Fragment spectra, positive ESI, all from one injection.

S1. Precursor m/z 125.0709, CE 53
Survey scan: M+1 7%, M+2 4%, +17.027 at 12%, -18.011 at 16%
strong (>30%): 83.0606 [C4H7N2+ (C2H2O lost)] 125.0714 [precursor]
medium (5-30%): 69.0450 [C3H5N2+ (C3H4O lost)] 70.9073 84.0443 [C4H6NO+ (C2H3N lost)] 92.0041
ID: Ion formula C6H9N2O+; adduct and structure open. It comes off at 20.2 min.

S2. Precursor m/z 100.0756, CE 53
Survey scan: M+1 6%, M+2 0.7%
strong (>30%): 60.0447 [C2H6NO+ (C3H4 lost)] 60.0811
medium (5-30%): 58.0292 [C2H4NO+ (C3H6 lost)] 58.0655 [C3H8N+ (C2H2O lost)] 59.0326 59.0607 98.1238
weak (<5%): 51.9115 52.9424
ID: Ion formula C5H10NO+; adduct and structure open. It comes off at 20.3 min.

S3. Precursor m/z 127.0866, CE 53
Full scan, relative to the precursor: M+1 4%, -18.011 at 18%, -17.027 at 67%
strong (>30%): 86.0602 [C4H8NO+ (C2H3N lost)] 90.9630 127.0869 [precursor]
medium (5-30%): 56.0498 [C3H6N+ (C3H5NO lost)]
ID: Ion formula C6H11N2O+; adduct and structure open. It comes off at 20.3 min.

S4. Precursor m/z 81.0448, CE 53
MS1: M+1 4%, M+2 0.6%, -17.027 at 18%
strong (>30%): 54.0342 [C3H4N+ (HCN lost)] 81.0448 [precursor]
medium (5-30%): 53.9978
weak (<5%): 78.0422
ID: Ion formula C4H5N2+; adduct and structure open. It comes off at 20.3 min.
Candidates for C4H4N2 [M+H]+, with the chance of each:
- Pyrimidine, c1cncnc1 (25%)
- Pyrazine, c1cnccn1 (11%)
- Pyridazine, c1ccnnc1 (5%)
- something else (59%)

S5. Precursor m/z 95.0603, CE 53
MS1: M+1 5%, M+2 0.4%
strong (>30%): 54.0343 [C3H4N+ (C2H3N lost)]
weak (<5%): 53.9978 55.0421 95.0603 [precursor]
ID: Ion formula C5H7N2+; adduct and structure open. It comes off at 20.4 min.

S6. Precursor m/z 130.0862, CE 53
strong (>30%): 57.0703 [C4H9+ (C2H3NO2 lost)] 71.0129 [C3H3O2+ (C3H9N lost)] 74.0964 [C4H12N+ (C2O2 lost)] 88.0394 [C3H6NO2+ (C3H6 lost)]
medium (5-30%): 53.0023 [C3HO+ (C3H11NO lost)] 71.0606 72.0444 [C3H6NO+ (C3H6O lost)] 76.0612 84.0809 [C5H10N+ (CH2O2 lost)] 85.0398 92.0018 126.0696
ID: Likely formula C6H11NO2 ([M+H]+, ion C6H12NO2+). It comes off at 20.4 min.
Candidates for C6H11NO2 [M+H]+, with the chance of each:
- CC(C)NC(=O)C=CO (in silico) (9%)
- 3-propoxyprop-2-enamide, CCCOC=CC(N)=O (3%)
- 3-hydroxy-N-propylprop-2-enamide, CCCNC(=O)C=CO (3%)
- something else (85%)

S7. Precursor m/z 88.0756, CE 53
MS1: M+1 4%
strong (>30%): 88.0758 [precursor]
medium (5-30%): 56.0499 [C3H6N+ (CH4O lost)] 70.0653 [C4H8N+ (H2O lost)] 71.0129
weak (<5%): 58.0654 [C3H8N+ (CH2O lost)]
ID: Likely formula C4H9NO ([M+H]+, ion C4H10NO+). It comes off at 20.4 min.
Candidates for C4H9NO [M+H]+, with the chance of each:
- 2-(1-Aziridinyl)ethanol, OCCN1CC1 (29%)
- Morpholine, C1COCCN1 (9%)
- N-butan-2-ylidenehydroxylamine, CCC(C)=NO (8%)
- butanal oxime, CCCC=NO (8%)
- something else (46%)

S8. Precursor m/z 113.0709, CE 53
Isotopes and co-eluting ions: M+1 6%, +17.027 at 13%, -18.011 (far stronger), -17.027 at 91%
strong (>30%): 95.0607 [C5H7N2+ (H2O lost)] 98.0475 113.0711 [precursor]
medium (5-30%): 69.0449 [C3H5N2+ (C2H4O lost)] 92.0016
ID: Ion formula C5H9N2O+; adduct and structure open. It comes off at 20.5 min.

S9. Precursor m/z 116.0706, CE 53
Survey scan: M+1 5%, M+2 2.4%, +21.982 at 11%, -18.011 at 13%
strong (>30%): 58.0654 [C3H8N+ (C2H2O2 lost)] 92.0037 100.0756
medium (5-30%): 59.0734
ID: Ion formula C5H10NO2+; adduct and structure open. It comes off at 20.5 min.
Candidates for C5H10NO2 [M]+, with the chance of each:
- C[N+](C)(C)C(=O)C=O (in silico) (8%)
- C[N+](C)(C)C1OC1=O (in silico) (3%)
- something else (89%)

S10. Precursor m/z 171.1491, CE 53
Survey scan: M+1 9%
strong (>30%): 55.0546 [C4H7+ (C5H12N2O lost)] 72.0445 [C3H6NO+ (C6H13N lost)] 89.0710 [C3H9N2O+ (C6H10 lost)] 171.1493 [precursor]
medium (5-30%): 52.0559 83.0854 [C6H11+ (C3H8N2O lost)] 130.1593
ID: Likely formula C9H18N2O ([M+H]+, ion C9H19N2O+). It comes off at 20.6 min.
Candidates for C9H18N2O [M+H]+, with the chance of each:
- 3-Cyclohexyl-1,1-dimethylurea, CN(C)C(=O)NC1CCCCC1 (44%)
- something else (56%)

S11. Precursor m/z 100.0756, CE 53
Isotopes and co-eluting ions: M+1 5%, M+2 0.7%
strong (>30%): 60.0447 [C2H6NO+ (C3H4 lost)] 60.0811
medium (5-30%): 58.0290 [C2H4NO+ (C3H6 lost)] 58.0655 [C3H8N+ (C2H2O lost)] 59.0324 59.0606
ID: Ion formula C5H10NO+; adduct and structure open. It comes off at 20.7 min.

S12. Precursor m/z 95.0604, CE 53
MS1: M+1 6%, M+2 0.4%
strong (>30%): 54.0343 [C3H4N+ (C2H3N lost)]
weak (<5%): 53.9979 55.0420 95.0605 [precursor]
ID: Ion formula C5H7N2+; adduct and structure open. It comes off at 20.8 min.

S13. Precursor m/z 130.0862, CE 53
strong (>30%): 57.0702 [C4H9+ (C2H3NO2 lost)] 71.0129 [C3H3O2+ (C3H9N lost)] 74.0966 [C4H12N+ (C2O2 lost)] 88.0394 [C3H6NO2+ (C3H6 lost)]
medium (5-30%): 85.0397 90.0474 130.0865 [precursor]
weak (<5%): 59.0596
ID: Likely formula C6H11NO2 ([M+H]+, ion C6H12NO2+). It comes off at 20.8 min.
Candidates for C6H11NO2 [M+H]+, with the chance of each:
- CC(C)NC(=O)C=CO (in silico) (9%)
- 3-propoxyprop-2-enamide, CCCOC=CC(N)=O (3%)
- 3-hydroxy-N-propylprop-2-enamide, CCCNC(=O)C=CO (3%)
- something else (85%)

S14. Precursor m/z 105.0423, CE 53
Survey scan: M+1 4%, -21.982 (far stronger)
strong (>30%): 64.0160 [C2H3NNa+ (C2H3N lost)]
medium (5-30%): 65.0927 71.0001 77.9578
ID: Ion formula C4H6N2Na+; adduct and structure open. This ion alone may not settle the call. It comes off at 20.8 min.

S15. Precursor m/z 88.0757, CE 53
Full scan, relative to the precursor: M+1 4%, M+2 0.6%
strong (>30%): 88.0757 [precursor]
medium (5-30%): 56.0499 [C3H6N+ (CH4O lost)] 70.0652 [C4H8N+ (H2O lost)] 71.0130
weak (<5%): 58.0654 [C3H8N+ (CH2O lost)]
ID: Likely formula C4H9NO ([M+H]+, ion C4H10NO+). It comes off at 20.8 min.
Candidates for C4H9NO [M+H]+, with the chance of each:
- 2-(1-Aziridinyl)ethanol, OCCN1CC1 (29%)
- Morpholine, C1COCCN1 (9%)
- N-butan-2-ylidenehydroxylamine, CCC(C)=NO (8%)
- butanal oxime, CCCC=NO (8%)
- something else (46%)

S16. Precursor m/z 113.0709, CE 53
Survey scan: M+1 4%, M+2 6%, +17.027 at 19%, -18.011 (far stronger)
strong (>30%): 95.0603 [C5H7N2+ (H2O lost)] 98.0473 113.0710 [precursor]
medium (5-30%): 63.9361 69.0448 [C3H5N2+ (C2H4O lost)]
ID: Ion formula C5H9N2O+; adduct and structure open. It comes off at 20.9 min.

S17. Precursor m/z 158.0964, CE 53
strong (>30%): 158.0964 [precursor]
medium (5-30%): 92.0038 115.0544 [C9H7+ (C2H5N lost)] 142.0648 [C10H8N+ (CH4 lost)] 143.0727 [C10H9N+•]
weak (<5%): 76.9320
ID: Likely formula C11H11N ([M+H]+, ion C11H12N+). It comes off at 20.9 min.
Candidates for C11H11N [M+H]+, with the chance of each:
- 2,6-Dimethylquinoline, Cc1ccc2nc(C)ccc2c1 (26%)
- 2,4-dimethylquinoline, Cc1cc(C)c2ccccc2n1 (9%)
- something else (65%)

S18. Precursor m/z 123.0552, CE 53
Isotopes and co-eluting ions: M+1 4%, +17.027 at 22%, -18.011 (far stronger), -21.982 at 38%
strong (>30%): 123.0556 [precursor]
medium (5-30%): 53.0389 [C4H5+ (C2H2N2O lost)] 56.9704 64.0216 80.0494 [C5H6N+ (HNCO lost)] 95.0604 [C5H7N2+ (CO lost)] 107.1030
ID: Ion formula C6H7N2O+; adduct and structure open. It comes off at 21.0 min.
Candidates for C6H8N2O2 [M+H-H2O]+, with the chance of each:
- gaboxadol, Oc1noc2c1CCNC2 (29%)
- something else (71%)

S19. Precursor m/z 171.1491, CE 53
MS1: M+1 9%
strong (>30%): 55.0546 [C4H7+ (C5H12N2O lost)] 72.0445 [C3H6NO+ (C6H13N lost)] 89.0709 [C3H9N2O+ (C6H10 lost)] 171.1495 [precursor]
medium (5-30%): 83.0855 [C6H11+ (C3H8N2O lost)] 125.9494 130.1591 139.1479
ID: Likely formula C9H18N2O ([M+H]+, ion C9H19N2O+). It comes off at 21.0 min.
Candidates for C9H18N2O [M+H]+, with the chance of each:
- 3-Cyclohexyl-1,1-dimethylurea, CN(C)C(=O)NC1CCCCC1 (44%)
- something else (56%)

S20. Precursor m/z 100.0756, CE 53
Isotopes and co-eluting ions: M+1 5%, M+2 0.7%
strong (>30%): 60.0447 [C2H6NO+ (C3H4 lost)] 60.0811
medium (5-30%): 58.0293 [C2H4NO+ (C3H6 lost)] 59.0326 59.0608 77.8938
weak (<5%): 58.0657 [C3H8N+ (C2H2O lost)] 83.9649
ID: Ion formula C5H10NO+; adduct and structure open. It comes off at 21.0 min.

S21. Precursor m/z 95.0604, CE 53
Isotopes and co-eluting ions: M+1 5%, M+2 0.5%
strong (>30%): 54.0343 [C3H4N+ (C2H3N lost)]
weak (<5%): 53.9978 55.0420 95.0606 [precursor]
ID: Ion formula C5H7N2+; adduct and structure open. It comes off at 21.1 min.

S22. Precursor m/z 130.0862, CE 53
strong (>30%): 57.0703 [C4H9+ (C2H3NO2 lost)] 71.0129 [C3H3O2+ (C3H9N lost)] 74.0965 [C4H12N+ (C2O2 lost)] 88.0393 [C3H6NO2+ (C3H6 lost)]
medium (5-30%): 53.0026 [C3HO+ (C3H11NO lost)] 85.0395 89.0792 104.1020 111.9515
weak (<5%): 59.0606 65.8967 121.0960
ID: Likely formula C6H11NO2 ([M+H]+, ion C6H12NO2+). It comes off at 21.1 min.
Candidates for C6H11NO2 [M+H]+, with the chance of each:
- CC(C)NC(=O)C=CO (in silico) (9%)
- 3-propoxyprop-2-enamide, CCCOC=CC(N)=O (3%)
- 3-hydroxy-N-propylprop-2-enamide, CCCNC(=O)C=CO (3%)
- something else (85%)

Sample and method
MS platform: Thermo Q Exactive Orbitrap
This injection: run type: blank
Title: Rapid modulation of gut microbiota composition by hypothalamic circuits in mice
